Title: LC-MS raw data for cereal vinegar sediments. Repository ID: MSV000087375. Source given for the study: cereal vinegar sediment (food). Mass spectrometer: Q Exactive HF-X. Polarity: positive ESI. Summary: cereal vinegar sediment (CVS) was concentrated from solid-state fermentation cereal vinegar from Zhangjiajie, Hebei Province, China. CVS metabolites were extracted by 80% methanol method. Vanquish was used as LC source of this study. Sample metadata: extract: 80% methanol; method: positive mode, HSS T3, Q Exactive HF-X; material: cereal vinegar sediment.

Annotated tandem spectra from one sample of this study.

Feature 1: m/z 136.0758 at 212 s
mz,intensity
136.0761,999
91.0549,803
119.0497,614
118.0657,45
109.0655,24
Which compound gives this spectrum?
Composition C8H10NO+; not identified further. May be an in-source fragment.
Assigned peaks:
  91.0549: C7H7+
  118.0657: C8H8N+
  119.0497: C8H7O+
  136.0761: C8H10NO+ precursor

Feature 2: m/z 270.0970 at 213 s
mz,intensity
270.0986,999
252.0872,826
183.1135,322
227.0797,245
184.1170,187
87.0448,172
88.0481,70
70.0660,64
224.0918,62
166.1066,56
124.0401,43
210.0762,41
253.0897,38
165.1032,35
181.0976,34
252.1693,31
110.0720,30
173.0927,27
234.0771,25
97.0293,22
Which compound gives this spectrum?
Ion C12H16NO6+, likely [M+H]+ of C12H15NO6; structure open.
Assigned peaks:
  70.0660: C4H8N+
  87.0448: C4H7O2+
  124.0401: C6H6NO2+
  210.0762: C10H12NO4+
  224.0918: C11H14NO4+
  227.0797: C10H13NO5+•
  252.0872: C12H14NO5+
  270.0986: C12H16NO6+ precursor

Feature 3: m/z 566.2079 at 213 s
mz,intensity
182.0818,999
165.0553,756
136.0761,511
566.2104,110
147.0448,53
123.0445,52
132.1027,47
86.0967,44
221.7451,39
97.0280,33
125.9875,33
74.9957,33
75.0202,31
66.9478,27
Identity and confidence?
Formula only (level 4): ion C23H36NO15+; adduct uncertain.
Assigned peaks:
  123.0445: C7H7O2+
  147.0448: C9H7O2+
  165.0553: C9H9O3+
  182.0818: C9H12NO3+
  566.2104: C23H36NO15+ precursor

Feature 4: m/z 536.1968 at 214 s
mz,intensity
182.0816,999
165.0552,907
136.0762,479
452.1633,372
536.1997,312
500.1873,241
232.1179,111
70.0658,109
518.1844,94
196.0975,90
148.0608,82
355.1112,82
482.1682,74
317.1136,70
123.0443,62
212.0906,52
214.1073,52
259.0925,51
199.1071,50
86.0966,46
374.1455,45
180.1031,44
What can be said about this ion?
C22H25F3N9O4+ fits the precursor and fragments; [M+H]+ of C22H24F3N9O4. Structure not assigned.
Assigned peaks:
  70.0658: C4H8N+
  86.0966: C5H12N+
  123.0443: C7H7O2+
  136.0762: C8H10NO+
  148.0608: C5H10NO4+
  165.0552: C9H9O3+
  182.0816: C9H12NO3+
  196.0975: C10H14NO3+
  317.1136: C9H14FN8O4+
  374.1455: C15H19F3N5O3+
  452.1633: C17H20F2N9O4+
  482.1682: C22H19F3N9O+
  536.1997: C22H25F3N9O4+ precursor

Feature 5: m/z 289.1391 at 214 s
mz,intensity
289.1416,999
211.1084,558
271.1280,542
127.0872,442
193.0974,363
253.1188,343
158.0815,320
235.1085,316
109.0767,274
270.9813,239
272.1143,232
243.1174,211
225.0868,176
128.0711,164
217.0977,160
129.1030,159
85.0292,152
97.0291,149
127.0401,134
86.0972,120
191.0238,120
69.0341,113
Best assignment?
Composition C12H21N2O6+; not identified further.
Assigned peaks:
  69.0341: C4H5O+
  85.0292: C4H5O2+
  86.0972: C5H12N+
  97.0291: C5H5O2+
  109.0767: C6H9N2+
  127.0401: C6H7O3+
  127.0872: C6H11N2O+
  128.0711: C6H10NO2+
  129.1030: C6H13N2O+
  158.0815: C7H12NO3+
  193.0974: C10H13N2O2+
  211.1084: C10H15N2O3+
  217.0977: C12H13N2O2+
  235.1085: C12H15N2O3+
  253.1188: C12H17N2O4+
  272.1143: C12H18NO6+
  289.1416: C12H21N2O6+ precursor

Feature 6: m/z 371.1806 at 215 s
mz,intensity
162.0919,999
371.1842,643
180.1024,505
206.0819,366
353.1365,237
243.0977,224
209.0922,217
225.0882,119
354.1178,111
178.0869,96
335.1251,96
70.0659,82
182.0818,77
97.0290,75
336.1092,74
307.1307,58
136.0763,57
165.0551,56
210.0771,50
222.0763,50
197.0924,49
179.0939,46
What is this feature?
Composition C17H27N2O7+; not identified further. This ion alone may not settle the call.
Assigned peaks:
  70.0659: C4H8N+
  97.0290: C5H5O2+
  136.0763: C8H10NO+
  162.0919: C10H12NO+
  165.0551: C9H9O3+
  178.0869: C10H12NO2+
  180.1024: C10H14NO2+
  182.0818: C9H12NO3+
  197.0924: C9H13N2O3+
  206.0819: C11H12NO3+
  209.0922: C10H13N2O3+
  210.0771: C10H12NO4+
  222.0763: C11H12NO4+
  225.0882: C10H13N2O4+
  243.0977: C10H15N2O5+
  307.1307: C15H19N2O5+
  371.1842: C17H27N2O7+ precursor

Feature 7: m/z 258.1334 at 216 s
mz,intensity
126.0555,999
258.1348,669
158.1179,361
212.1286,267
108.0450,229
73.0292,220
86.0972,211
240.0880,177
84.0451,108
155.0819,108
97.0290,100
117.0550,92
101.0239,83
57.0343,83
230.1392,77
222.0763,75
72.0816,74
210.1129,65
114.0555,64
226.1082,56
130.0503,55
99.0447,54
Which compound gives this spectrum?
Composition C12H20NO5+; not identified further.
Assigned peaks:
  57.0343: C3H5O+
  72.0816: C4H10N+
  73.0292: C3H5O2+
  84.0451: C4H6NO+
  86.0972: C5H12N+
  97.0290: C5H5O2+
  99.0447: C5H7O2+
  101.0239: C4H5O3+
  108.0450: C6H6NO+
  114.0555: C5H8NO2+
  117.0550: C5H9O3+
  126.0555: C6H8NO2+
  130.0503: C5H8NO3+
  158.1179: C8H16NO2+
  210.1129: C11H16NO3+
  212.1286: C11H18NO3+
  226.1082: C11H16NO4+
  230.1392: C11H20NO4+
  258.1348: C12H20NO5+ precursor

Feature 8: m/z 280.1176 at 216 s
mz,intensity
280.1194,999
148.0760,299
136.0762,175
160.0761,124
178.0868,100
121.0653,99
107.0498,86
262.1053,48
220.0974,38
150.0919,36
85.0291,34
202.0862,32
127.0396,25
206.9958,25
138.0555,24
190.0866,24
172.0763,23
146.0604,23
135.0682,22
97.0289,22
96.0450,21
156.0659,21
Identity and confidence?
Composition C14H18NO5+; not identified further.
Assigned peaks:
  85.0291: C4H5O2+
  96.0450: C5H6NO+
  97.0289: C5H5O2+
  107.0498: C7H7O+
  121.0653: C8H9O+
  127.0396: C6H7O3+
  136.0762: C8H10NO+
  138.0555: C7H8NO2+
  146.0604: C9H8NO+
  148.0760: C9H10NO+
  150.0919: C9H12NO+
  156.0659: C7H10NO3+
  160.0761: C10H10NO+
  172.0763: C11H10NO+
  178.0868: C10H12NO2+
  190.0866: C11H12NO2+
  202.0862: C12H12NO2+
  220.0974: C12H14NO3+
  280.1194: C14H18NO5+ precursor

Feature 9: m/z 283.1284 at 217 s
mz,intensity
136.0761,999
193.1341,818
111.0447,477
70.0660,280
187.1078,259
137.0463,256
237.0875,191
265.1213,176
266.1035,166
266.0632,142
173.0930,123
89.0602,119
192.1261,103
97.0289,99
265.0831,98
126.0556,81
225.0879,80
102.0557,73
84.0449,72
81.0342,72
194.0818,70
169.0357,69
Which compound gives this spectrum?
Composition C13H19N2O5+; not identified further. This ion alone may not settle the call.
Assigned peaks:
  70.0660: C4H8N+
  81.0342: C5H5O+
  84.0449: C4H6NO+
  89.0602: C4H9O2+
  97.0289: C5H5O2+
  102.0557: C4H8NO2+
  111.0447: C6H7O2+
  126.0556: C6H8NO2+
  136.0761: C8H10NO+
  173.0930: C7H13N2O3+
  187.1078: C8H15N2O3+
  192.1261: C11H16N2O+•
  193.1341: C11H17N2O+
  194.0818: C10H12NO3+
  225.0879: C10H13N2O4+
  237.0875: C11H13N2O4+
  266.1035: C13H16NO5+

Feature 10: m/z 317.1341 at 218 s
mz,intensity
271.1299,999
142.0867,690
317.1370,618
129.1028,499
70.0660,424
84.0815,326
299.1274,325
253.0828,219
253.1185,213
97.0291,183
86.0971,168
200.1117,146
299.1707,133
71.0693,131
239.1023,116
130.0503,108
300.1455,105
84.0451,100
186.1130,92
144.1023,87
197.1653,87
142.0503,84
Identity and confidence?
Best ion formula, uncertain: C13H21N2O7+. This ion alone may not settle the call.
Assigned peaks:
  70.0660: C4H8N+
  84.0451: C4H6NO+
  84.0815: C5H10N+
  86.0971: C5H12N+
  97.0291: C5H5O2+
  129.1028: C6H13N2O+
  130.0503: C5H8NO3+
  142.0503: C6H8NO3+
  142.0867: C7H12NO2+
  144.1023: C7H14NO2+
  186.1130: C9H16NO3+
  253.0828: C11H13N2O5+
  253.1185: C12H17N2O4+
  271.1299: C12H19N2O5+
  317.1370: C13H21N2O7+ precursor

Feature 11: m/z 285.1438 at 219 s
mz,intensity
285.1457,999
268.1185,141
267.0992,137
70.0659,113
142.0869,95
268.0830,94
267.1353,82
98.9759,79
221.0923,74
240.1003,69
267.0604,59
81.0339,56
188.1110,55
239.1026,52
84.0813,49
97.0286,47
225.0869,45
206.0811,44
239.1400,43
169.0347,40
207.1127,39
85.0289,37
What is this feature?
Composition C13H21N2O5+; not identified further.
Assigned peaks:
  70.0659: C4H8N+
  81.0339: C5H5O+
  84.0813: C5H10N+
  85.0289: C4H5O2+
  97.0286: C5H5O2+
  142.0869: C7H12NO2+
  206.0811: C11H12NO3+
  207.1127: C11H15N2O2+
  221.0923: C11H13N2O3+
  239.1400: C12H19N2O3+
  240.1003: C12H16O5+•
  267.1353: C13H19N2O4+
  268.1185: C13H18NO5+
  285.1457: C13H21N2O5+ precursor

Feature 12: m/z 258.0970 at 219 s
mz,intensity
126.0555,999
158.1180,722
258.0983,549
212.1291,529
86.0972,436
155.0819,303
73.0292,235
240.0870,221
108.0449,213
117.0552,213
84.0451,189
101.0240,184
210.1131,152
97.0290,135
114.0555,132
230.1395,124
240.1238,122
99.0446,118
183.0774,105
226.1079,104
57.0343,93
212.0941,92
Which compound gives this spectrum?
Ion C11H16NO6+, likely [M+H]+ of C11H15NO6; structure open.
Assigned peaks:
  57.0343: C3H5O+
  73.0292: C3H5O2+
  84.0451: C4H6NO+
  86.0972: C5H12N+
  97.0290: C5H5O2+
  99.0446: C5H7O2+
  101.0240: C4H5O3+
  108.0449: C6H6NO+
  114.0555: C5H8NO2+
  117.0552: C5H9O3+
  126.0555: C6H8NO2+
  158.1180: C8H16NO2+
  240.0870: C11H14NO5+
  258.0983: C11H16NO6+ precursor

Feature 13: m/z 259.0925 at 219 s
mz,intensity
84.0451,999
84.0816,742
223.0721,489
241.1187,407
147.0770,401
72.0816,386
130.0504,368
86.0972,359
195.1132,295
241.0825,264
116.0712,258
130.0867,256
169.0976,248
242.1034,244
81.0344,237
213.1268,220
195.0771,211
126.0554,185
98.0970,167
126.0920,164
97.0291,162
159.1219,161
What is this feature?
Composition C10H15N2O6+; not identified further. Likely class: Carboxylic acids and derivatives.
Assigned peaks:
  72.0816: C4H10N+
  81.0344: C5H5O+
  84.0451: C4H6NO+
  84.0816: C5H10N+
  86.0972: C5H12N+
  97.0291: C5H5O2+
  98.0970: C6H12N+
  116.0712: C5H10NO2+
  126.0554: C6H8NO2+
  126.0920: C7H12NO+
  130.0504: C5H8NO3+
  130.0867: C6H12NO2+
  147.0770: C5H11N2O3+
  169.0976: C8H13N2O2+
  195.0771: C9H11N2O3+
  223.0721: C10H11N2O4+
  241.0825: C10H13N2O5+

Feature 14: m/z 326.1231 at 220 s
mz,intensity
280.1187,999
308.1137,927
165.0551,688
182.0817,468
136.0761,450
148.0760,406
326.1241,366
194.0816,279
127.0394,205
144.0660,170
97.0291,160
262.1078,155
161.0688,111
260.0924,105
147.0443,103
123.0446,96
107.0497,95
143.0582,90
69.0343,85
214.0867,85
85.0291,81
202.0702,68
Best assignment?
Composition C15H20NO7+; not identified further. Likely class: Carboxylic acids and derivatives.
Assigned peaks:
  69.0343: C4H5O+
  85.0291: C4H5O2+
  97.0291: C5H5O2+
  107.0497: C7H7O+
  123.0446: C7H7O2+
  127.0394: C6H7O3+
  136.0761: C8H10NO+
  144.0660: C6H10NO3+
  147.0443: C9H7O2+
  148.0760: C9H10NO+
  165.0551: C9H9O3+
  182.0817: C9H12NO3+
  194.0816: C10H12NO3+
  214.0867: C13H12NO2+
  260.0924: C14H14NO4+
  262.1078: C14H16NO4+
  280.1187: C14H18NO5+
  308.1137: C15H18NO6+
  326.1241: C15H20NO7+ precursor

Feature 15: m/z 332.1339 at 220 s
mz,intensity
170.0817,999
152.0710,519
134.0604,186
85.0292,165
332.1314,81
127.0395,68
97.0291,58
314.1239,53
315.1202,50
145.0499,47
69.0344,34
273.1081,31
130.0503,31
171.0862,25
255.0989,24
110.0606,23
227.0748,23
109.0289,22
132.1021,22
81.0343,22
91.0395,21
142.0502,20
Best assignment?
Composition C14H22NO8+; not identified further.
Assigned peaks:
  85.0292: C4H5O2+
  97.0291: C5H5O2+
  127.0395: C6H7O3+
  134.0604: C8H8NO+
  145.0499: C6H9O4+
  152.0710: C8H10NO2+
  170.0817: C8H12NO3+
  314.1239: C14H20NO7+
  332.1314: C14H22NO8+ precursor

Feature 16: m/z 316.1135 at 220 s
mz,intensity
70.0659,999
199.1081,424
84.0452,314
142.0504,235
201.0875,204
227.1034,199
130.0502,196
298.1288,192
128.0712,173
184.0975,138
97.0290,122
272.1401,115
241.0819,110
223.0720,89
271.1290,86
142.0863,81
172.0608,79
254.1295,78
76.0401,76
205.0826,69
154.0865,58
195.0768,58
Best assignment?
Level 4: C12H17N3O7 | [M+H]+.
Assigned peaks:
  70.0659: C4H8N+
  76.0401: C2H6NO2+
  84.0452: C4H6NO+
  97.0290: C5H5O2+
  128.0712: C6H10NO2+
  130.0502: C5H8NO3+
  142.0504: C6H8NO3+
  142.0863: C7H12NO2+
  154.0865: C8H12NO2+
  172.0608: C7H10NO4+
  184.0975: C9H14NO3+
  195.0768: C9H11N2O3+
  199.1081: C9H15N2O3+
  201.0875: C8H13N2O4+
  205.0826: C7H13N2O5+
  223.0720: C10H11N2O4+
  227.1034: C10H15N2O4+

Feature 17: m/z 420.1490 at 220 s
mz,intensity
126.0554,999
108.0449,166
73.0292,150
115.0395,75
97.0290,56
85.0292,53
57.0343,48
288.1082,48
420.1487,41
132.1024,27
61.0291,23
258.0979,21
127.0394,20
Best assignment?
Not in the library, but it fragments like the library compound (Cc1occc(=O)c1OC1OC(COC2OCC(O)(CO)C2O)C(O)C(O)C1O) offset by -0.9840 = +HN -O. Formula C17H25NO11, [M+H]+. The formula is firmer than the structure.
Assigned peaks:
  57.0343: C3H5O+
  85.0292: C4H5O2+
  97.0290: C5H5O2+
  108.0449: C6H6NO+
  115.0395: C5H7O3+
  126.0554: C6H8NO2+
  127.0394: C6H7O3+
  288.1082: C12H18NO7+
  420.1487: C17H26NO11+ precursor

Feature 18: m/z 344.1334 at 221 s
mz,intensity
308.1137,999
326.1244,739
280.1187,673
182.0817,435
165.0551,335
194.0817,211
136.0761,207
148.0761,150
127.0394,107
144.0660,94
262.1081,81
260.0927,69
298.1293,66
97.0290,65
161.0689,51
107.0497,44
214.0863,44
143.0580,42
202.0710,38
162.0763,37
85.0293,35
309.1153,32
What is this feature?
Composition C15H22NO8+; not identified further. Likely class: Carboxylic acids and derivatives.
Assigned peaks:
  97.0290: C5H5O2+
  107.0497: C7H7O+
  127.0394: C6H7O3+
  136.0761: C8H10NO+
  144.0660: C6H10NO3+
  148.0761: C9H10NO+
  165.0551: C9H9O3+
  182.0817: C9H12NO3+
  194.0817: C10H12NO3+
  214.0863: C13H12NO2+
  260.0927: C14H14NO4+
  262.1081: C14H16NO4+
  280.1187: C14H18NO5+
  298.1293: C14H20NO6+
  308.1137: C15H18NO6+
  326.1244: C15H20NO7+

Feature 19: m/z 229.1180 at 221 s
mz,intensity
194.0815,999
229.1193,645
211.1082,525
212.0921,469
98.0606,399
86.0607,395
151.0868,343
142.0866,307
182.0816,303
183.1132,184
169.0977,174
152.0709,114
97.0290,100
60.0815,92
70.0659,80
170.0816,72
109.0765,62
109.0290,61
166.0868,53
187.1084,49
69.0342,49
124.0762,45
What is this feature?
Composition C10H17N2O4+; not identified further.
Assigned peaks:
  60.0815: C3H10N+
  69.0342: C4H5O+
  70.0659: C4H8N+
  86.0607: C4H8NO+
  97.0290: C5H5O2+
  98.0606: C5H8NO+
  109.0290: C6H5O2+
  109.0765: C6H9N2+
  124.0762: C7H10NO+
  142.0866: C7H12NO2+
  151.0868: C8H11N2O+
  152.0709: C8H10NO2+
  166.0868: C9H12NO2+
  169.0977: C8H13N2O2+
  170.0816: C8H12NO3+
  182.0816: C9H12NO3+
  183.1132: C9H15N2O2+
  187.1084: C8H15N2O3+
  194.0815: C10H12NO3+
  211.1082: C10H15N2O3+
  212.0921: C10H14NO4+
  229.1193: C10H17N2O4+ precursor

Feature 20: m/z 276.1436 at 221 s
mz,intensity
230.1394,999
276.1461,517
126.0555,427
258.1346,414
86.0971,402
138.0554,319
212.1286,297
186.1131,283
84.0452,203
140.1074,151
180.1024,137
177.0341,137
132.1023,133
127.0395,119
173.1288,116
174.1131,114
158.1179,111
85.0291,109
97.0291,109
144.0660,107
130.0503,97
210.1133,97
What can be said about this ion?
Composition C12H22NO6+; not identified further. Likely class: Carboxylic acids and derivatives.
Assigned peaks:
  84.0452: C4H6NO+
  85.0291: C4H5O2+
  86.0971: C5H12N+
  97.0291: C5H5O2+
  126.0555: C6H8NO2+
  127.0395: C6H7O3+
  130.0503: C5H8NO3+
  132.1023: C6H14NO2+
  138.0554: C7H8NO2+
  140.1074: C8H14NO+
  144.0660: C6H10NO3+
  158.1179: C8H16NO2+
  174.1131: C8H16NO3+
  180.1024: C10H14NO2+
  186.1131: C9H16NO3+
  210.1133: C11H16NO3+
  212.1286: C11H18NO3+
  230.1394: C11H20NO4+
  258.1346: C12H20NO5+
  276.1461: C12H22NO6+ precursor

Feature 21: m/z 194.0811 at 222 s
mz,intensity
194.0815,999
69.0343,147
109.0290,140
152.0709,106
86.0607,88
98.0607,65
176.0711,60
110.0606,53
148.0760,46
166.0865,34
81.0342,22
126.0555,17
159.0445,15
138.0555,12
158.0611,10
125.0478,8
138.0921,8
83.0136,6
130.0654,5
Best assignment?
Composition C10H12NO3+; not identified further.
Assigned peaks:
  69.0343: C4H5O+
  81.0342: C5H5O+
  83.0136: C4H3O2+
  86.0607: C4H8NO+
  98.0607: C5H8NO+
  109.0290: C6H5O2+
  110.0606: C6H8NO+
  126.0555: C6H8NO2+
  138.0555: C7H8NO2+
  138.0921: C8H12NO+
  148.0760: C9H10NO+
  152.0709: C8H10NO2+
  158.0611: C10H8NO+
  159.0445: C10H7O2+
  166.0865: C9H12NO2+
  176.0711: C10H10NO2+
  194.0815: C10H12NO3+ precursor

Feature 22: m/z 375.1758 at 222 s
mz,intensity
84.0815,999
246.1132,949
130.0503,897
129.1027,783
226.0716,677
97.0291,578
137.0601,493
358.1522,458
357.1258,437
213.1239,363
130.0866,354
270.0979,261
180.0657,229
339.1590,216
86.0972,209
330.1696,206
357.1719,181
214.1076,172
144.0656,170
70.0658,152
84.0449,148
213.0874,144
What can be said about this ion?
Best ion formula, uncertain: C16H27N2O8+. This ion alone may not settle the call.
Assigned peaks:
  70.0658: C4H8N+
  84.0449: C4H6NO+
  84.0815: C5H10N+
  86.0972: C5H12N+
  97.0291: C5H5O2+
  129.1027: C6H13N2O+
  130.0503: C5H8NO3+
  130.0866: C6H12NO2+
  137.0601: C8H9O2+
  144.0656: C6H10NO3+
  180.0657: C9H10NO3+
  213.0874: C9H13N2O4+
  213.1239: C10H17N2O3+
  214.1076: C10H16NO4+
  226.0716: C10H12NO5+
  246.1132: C14H16NO3+
  270.0979: C12H16NO6+
  358.1522: C16H24NO8+

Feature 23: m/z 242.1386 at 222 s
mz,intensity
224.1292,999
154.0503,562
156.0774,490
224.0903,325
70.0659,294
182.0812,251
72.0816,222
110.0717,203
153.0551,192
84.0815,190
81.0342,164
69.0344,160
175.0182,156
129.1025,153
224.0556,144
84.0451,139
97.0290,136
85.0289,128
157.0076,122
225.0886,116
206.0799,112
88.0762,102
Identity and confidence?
Composition C12H20NO4+; not identified further.
Assigned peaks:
  69.0344: C4H5O+
  70.0659: C4H8N+
  72.0816: C4H10N+
  81.0342: C5H5O+
  84.0451: C4H6NO+
  84.0815: C5H10N+
  85.0289: C4H5O2+
  88.0762: C4H10NO+
  97.0290: C5H5O2+
  153.0551: C8H9O3+
  154.0503: C7H8NO3+
  182.0812: C9H12NO3+
  224.1292: C12H18NO3+

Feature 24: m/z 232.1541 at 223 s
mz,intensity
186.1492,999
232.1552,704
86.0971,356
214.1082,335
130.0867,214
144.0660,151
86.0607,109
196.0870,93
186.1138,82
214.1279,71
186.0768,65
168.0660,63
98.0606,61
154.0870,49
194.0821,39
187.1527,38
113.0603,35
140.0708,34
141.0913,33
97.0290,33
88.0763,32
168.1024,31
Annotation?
Composition C11H22NO4+; not identified further.
Assigned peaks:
  86.0607: C4H8NO+
  86.0971: C5H12N+
  98.0606: C5H8NO+
  130.0867: C6H12NO2+
  144.0660: C6H10NO3+
  154.0870: C8H12NO2+
  186.1138: C9H16NO3+
  186.1492: C10H20NO2+
  232.1552: C11H22NO4+ precursor

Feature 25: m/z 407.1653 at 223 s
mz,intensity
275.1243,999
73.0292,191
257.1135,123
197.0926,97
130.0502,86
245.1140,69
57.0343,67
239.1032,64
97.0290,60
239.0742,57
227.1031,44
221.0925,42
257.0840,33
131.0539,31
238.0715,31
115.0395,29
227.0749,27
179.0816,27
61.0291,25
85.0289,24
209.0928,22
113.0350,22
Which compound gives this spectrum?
Ion C16H27N2O10+, likely [M+H]+ of C16H26N2O10; structure open.
Assigned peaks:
  57.0343: C3H5O+
  73.0292: C3H5O2+
  97.0290: C5H5O2+
  130.0502: C5H8NO3+
  197.0926: C9H13N2O3+
  221.0925: C11H13N2O3+
  227.1031: C10H15N2O4+
  239.1032: C11H15N2O4+
  245.1140: C10H17N2O5+
  257.1135: C11H17N2O5+
  275.1243: C11H19N2O6+
